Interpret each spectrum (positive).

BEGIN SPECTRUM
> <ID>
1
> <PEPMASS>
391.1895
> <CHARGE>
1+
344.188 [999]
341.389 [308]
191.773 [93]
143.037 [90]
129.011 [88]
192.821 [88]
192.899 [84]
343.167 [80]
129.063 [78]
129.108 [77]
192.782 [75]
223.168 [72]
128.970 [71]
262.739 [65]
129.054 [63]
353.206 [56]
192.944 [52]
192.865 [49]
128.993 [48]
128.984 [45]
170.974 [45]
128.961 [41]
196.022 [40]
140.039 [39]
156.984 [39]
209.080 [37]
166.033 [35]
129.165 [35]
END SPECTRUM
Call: No confident match or formula. RT = 7.8 min

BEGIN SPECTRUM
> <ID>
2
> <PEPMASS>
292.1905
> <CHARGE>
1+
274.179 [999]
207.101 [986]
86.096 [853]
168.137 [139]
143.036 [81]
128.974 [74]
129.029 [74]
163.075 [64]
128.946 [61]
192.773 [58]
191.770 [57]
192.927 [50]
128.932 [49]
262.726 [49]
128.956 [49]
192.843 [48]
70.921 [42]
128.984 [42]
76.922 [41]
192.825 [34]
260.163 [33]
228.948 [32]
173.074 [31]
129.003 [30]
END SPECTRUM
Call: Assigned ions: 274.179 C17H24NO2+, 207.101 C12H15O3+. Composition C17H26NO3+; not identified further. Confidence 1.00. RT = 7.1 min

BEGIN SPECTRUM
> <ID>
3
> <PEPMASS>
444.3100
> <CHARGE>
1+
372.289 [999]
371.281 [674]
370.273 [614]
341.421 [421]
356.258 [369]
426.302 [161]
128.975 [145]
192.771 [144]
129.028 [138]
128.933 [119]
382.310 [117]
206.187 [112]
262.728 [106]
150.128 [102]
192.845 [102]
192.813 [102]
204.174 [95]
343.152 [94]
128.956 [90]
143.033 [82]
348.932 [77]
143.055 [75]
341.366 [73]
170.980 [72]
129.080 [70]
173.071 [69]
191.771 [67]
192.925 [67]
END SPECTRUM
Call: Fragments: 372.289 C24H38NO2+, 370.273 C24H36NO2+. Composition C27H42NO4+; not identified further. Confidence 0.95. RT = 7.1 min

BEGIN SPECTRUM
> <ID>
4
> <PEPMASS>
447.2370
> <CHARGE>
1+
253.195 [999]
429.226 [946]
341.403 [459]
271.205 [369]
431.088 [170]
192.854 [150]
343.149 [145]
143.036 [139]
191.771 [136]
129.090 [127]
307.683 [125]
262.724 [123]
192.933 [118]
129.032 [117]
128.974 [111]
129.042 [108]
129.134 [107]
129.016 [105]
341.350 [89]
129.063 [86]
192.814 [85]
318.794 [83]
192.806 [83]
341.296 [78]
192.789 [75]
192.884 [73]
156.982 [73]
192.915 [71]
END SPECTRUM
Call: Composition C25H35O7+; not identified further. Confidence 0.97. RT = 7.5 min

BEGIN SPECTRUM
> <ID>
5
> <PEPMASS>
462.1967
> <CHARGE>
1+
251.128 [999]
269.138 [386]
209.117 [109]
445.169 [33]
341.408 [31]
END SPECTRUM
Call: C20H32NO11+; most likely C20H28O11 as [M+NH4]+. No structure assigned. Confidence 0.86. RT = 8.6 min

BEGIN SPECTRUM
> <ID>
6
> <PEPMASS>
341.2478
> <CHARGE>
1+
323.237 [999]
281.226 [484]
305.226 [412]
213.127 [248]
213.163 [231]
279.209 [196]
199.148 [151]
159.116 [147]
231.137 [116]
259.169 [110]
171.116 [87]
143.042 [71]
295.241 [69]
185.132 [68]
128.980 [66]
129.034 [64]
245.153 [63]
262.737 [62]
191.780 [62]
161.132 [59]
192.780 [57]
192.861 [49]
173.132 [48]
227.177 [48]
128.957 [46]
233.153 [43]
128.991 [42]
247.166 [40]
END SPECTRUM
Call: Composition C23H33O2+; not identified further. Likely class: Steroids and steroid derivatives. Confidence 1.00. RT = 8.8 min

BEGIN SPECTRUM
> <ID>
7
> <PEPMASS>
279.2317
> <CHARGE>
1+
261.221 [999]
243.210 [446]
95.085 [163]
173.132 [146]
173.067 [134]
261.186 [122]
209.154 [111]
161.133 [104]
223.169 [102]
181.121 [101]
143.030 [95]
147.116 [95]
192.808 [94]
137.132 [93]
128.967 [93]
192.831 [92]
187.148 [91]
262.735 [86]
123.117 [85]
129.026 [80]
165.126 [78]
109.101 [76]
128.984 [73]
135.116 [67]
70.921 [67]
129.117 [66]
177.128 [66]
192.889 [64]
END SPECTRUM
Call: Composition C18H31O2+; not identified further. Confidence 1.00. RT = 9.2 min

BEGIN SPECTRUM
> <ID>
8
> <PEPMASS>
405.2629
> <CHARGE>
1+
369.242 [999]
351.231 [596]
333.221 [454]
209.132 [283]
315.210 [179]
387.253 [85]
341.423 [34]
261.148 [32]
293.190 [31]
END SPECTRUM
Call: Fragment formulas: 369.242 C24H33O3+, 351.231 C24H31O2+, 333.221 C24H29O+. C24H37O5+; most likely C24H36O5 as [M+H]+. No structure assigned. Confidence 0.87. RT = 8.6 min.
Candidates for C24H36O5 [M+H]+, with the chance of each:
12alpha-hydroxy-3,7-diketocholanic acid, CC(CCC(=O)O)C1CCC2C3C(=O)CC4CC(=O)CCC4(C)C3CC(O)C12C: 0.12
3alpha,12alpha-Dihydroxy-6-oxo-5beta-chol-7-en-24-oic Acid, CC(CCC(=O)O)C1CCC2C3=CC(=O)C4CC(O)CCC4(C)C3CC(O)C21C: 0.06
none of these: 0.82

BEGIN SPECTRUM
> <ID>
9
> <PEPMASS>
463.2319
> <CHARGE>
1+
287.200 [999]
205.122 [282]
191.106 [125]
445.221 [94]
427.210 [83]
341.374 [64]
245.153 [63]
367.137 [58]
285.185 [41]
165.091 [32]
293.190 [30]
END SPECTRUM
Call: Composition C25H35O8+; not identified further. Confidence 1.00. RT = 9.5 min

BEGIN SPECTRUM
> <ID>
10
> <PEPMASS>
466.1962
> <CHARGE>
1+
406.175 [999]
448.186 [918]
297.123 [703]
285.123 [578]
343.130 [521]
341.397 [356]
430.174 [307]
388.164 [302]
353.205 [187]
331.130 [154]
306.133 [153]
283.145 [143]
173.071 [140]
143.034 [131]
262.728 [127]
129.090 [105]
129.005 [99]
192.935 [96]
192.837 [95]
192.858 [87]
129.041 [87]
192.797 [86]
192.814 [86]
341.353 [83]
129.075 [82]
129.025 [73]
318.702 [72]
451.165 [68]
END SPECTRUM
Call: C25H28N3O6+; most likely C25H27N3O6 as [M+H]+. No structure assigned. Confidence 0.91. RT = 8.5 min.
Candidates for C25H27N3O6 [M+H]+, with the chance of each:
Uroerythrin, C=CC1=C(C)C(=O)N=C1C=c1[nH]c(=Cc2[nH]c(O)c(C)c2CCC(=O)O)c(CCC(=O)O)c1C: 0.25
C=CC1=C(C)C(=Cc2[nH]c(C=C3NC(=O)C(C)=C3CCC(=O)O)c(CCC(=O)O)c2C)NC1=O: 0.23
none of these: 0.52

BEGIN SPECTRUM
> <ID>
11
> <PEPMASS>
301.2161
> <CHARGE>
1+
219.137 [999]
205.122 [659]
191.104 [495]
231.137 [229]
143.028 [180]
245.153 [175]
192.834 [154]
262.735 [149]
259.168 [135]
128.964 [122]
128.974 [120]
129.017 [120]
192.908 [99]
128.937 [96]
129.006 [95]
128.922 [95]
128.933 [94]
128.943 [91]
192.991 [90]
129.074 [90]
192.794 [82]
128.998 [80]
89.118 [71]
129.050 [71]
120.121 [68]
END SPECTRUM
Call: Composition C20H29O2+; not identified further. Confidence 0.96. RT = 9.9 min

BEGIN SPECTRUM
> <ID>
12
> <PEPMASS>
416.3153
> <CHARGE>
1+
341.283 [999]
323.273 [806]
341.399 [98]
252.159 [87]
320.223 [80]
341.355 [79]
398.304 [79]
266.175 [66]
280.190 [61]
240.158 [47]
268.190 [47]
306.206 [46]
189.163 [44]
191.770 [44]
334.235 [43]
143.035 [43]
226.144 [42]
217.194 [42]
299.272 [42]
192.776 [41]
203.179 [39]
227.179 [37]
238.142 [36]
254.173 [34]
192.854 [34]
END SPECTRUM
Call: Composition C26H42NO3+; not identified further. Likely class: Steroids and steroid derivatives. Confidence 1.00. RT = 9.4 min

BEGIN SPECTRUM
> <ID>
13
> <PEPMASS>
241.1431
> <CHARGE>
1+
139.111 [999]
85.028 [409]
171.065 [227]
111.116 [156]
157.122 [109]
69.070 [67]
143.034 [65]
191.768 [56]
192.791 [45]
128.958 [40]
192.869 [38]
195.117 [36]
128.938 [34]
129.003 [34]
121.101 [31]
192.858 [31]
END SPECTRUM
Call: Composition C13H21O4+; not identified further. Confidence 0.98. RT = 7.1 min

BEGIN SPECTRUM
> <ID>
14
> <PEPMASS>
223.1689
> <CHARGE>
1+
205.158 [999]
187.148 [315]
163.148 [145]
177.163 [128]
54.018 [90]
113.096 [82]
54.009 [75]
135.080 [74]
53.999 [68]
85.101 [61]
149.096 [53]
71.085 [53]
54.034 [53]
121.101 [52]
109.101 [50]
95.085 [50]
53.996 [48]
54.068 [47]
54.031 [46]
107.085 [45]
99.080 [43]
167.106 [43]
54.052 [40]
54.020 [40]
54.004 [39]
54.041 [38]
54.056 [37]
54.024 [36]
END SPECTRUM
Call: Composition C14H23O2+; not identified further. Confidence 1.00. RT = 7.2 min

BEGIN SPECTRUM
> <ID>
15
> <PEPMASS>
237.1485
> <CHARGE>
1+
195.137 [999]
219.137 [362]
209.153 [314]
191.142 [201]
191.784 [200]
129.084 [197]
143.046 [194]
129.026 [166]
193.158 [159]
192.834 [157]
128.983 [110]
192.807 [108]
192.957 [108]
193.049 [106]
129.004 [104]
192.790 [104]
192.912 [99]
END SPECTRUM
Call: Composition C14H21O3+; not identified further. Confidence 0.96. RT = 7.9 min

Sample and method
Species: Homo sapiens
Instrument: LTQ Orbitrap
Run details: material: urine; method: positive ionization, DDA, LTQ Orbitrap; treatment: blueberry (Vaccinium corymbosum) supplement; time: 48 h
Study: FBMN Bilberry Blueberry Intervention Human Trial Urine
Tags: Metabolomics, Clinical trial, Human Urine, High Resolution LC-MS
Accession: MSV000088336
